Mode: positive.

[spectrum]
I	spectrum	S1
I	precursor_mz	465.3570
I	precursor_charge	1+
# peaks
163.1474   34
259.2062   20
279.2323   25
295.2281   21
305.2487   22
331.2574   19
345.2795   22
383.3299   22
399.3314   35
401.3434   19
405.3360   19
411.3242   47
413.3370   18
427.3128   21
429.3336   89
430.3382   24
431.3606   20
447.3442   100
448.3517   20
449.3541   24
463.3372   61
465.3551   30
Tentative composition C28H49O5+. Confidence 0.88. tR 298 s.

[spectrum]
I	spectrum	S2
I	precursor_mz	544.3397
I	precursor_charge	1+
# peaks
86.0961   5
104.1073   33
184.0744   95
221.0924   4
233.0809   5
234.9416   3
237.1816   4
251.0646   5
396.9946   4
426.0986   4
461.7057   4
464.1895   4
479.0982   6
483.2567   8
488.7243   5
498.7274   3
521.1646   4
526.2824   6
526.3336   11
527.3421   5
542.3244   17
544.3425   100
Level 3: LPC 20:4 | C28H50NO7P | [M+H]+. The chain is known only by its carbons and double bonds. tR 255 s.

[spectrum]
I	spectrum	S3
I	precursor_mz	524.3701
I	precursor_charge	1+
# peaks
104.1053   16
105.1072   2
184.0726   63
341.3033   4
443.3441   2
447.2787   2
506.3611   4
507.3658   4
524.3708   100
lysophosphatidylcholine; LPC 18:0; C26H54NO7P; [M+H]+. tR 284 s.

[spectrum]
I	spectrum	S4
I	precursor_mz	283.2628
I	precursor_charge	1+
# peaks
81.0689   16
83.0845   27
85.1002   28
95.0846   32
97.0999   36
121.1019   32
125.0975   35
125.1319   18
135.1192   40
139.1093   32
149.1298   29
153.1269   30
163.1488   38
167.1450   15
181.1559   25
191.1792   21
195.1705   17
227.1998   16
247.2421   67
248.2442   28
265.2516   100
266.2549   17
Composition C18H35O2+; not identified further. Class: Fatty Acyls. Confidence 1.00. tR 331 s.

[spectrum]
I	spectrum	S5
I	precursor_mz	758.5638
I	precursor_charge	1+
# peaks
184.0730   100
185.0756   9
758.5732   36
Ion C42H81NO8P+, likely [M+H]+ of C42H80NO8P; structure open. Confidence 0.92. tR 418 s.

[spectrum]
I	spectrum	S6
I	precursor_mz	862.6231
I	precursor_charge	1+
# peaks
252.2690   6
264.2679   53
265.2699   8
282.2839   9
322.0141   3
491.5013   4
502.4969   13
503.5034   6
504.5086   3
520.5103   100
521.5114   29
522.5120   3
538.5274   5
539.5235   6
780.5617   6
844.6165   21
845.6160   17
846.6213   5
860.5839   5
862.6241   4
[M+H]+ of C46H87NO13. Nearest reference: Hex2Cer 18:1;O2/16:0; the fit is partial. Double-bond positions are not determined. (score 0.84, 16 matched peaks). tR 363 s.

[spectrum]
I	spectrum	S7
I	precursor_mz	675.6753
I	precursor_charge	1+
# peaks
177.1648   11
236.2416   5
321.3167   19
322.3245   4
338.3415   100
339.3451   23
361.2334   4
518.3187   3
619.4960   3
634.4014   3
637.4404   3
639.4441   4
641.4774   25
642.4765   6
Composition C44H87N2O2+; not identified further. Confidence 0.99. tR 357 s.

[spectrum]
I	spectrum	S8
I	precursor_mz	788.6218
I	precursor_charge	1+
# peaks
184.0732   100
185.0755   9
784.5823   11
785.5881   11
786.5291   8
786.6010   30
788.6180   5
Ion C44H87NO8P+, likely [M+H]+ of C44H86NO8P; structure open. Class: Glycerophospholipids. Confidence 0.91. tR 436 s.

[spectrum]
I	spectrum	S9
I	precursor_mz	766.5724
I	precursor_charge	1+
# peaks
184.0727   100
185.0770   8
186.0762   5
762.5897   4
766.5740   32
Lipid: PC O-36:5 (C44H80NO7P, [M+H]+). Sum composition; the individual chains are not resolved. tR 336 s.

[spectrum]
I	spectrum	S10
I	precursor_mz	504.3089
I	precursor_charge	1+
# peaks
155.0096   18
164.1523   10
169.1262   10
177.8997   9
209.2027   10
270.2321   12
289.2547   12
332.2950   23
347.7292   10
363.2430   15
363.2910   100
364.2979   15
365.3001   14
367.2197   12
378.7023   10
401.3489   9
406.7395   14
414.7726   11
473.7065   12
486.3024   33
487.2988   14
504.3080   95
Level 3: LPE 20:3 | C25H46NO7P | [M+H]+. The chain is known only by its carbons and double bonds. tR 261 s.

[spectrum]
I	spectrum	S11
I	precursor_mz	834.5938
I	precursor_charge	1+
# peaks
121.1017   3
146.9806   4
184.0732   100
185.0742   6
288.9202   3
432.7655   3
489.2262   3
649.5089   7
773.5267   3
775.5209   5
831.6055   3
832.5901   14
Composition C46H86NNaO8P+; not identified further. Another ion of the same compound would help confirm this. Confidence 0.94. tR 444 s.

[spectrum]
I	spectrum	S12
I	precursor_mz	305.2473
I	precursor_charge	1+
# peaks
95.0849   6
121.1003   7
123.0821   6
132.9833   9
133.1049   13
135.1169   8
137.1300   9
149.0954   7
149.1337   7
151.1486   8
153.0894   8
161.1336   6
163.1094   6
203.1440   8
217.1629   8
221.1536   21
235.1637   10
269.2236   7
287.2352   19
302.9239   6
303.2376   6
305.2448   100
Composition C20H33O2+; not identified further. Confidence 1.00. tR 313 s.

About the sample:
Species: Homo sapiens
Acquired on: maXis
Data set: DrugMetabolism
Accession: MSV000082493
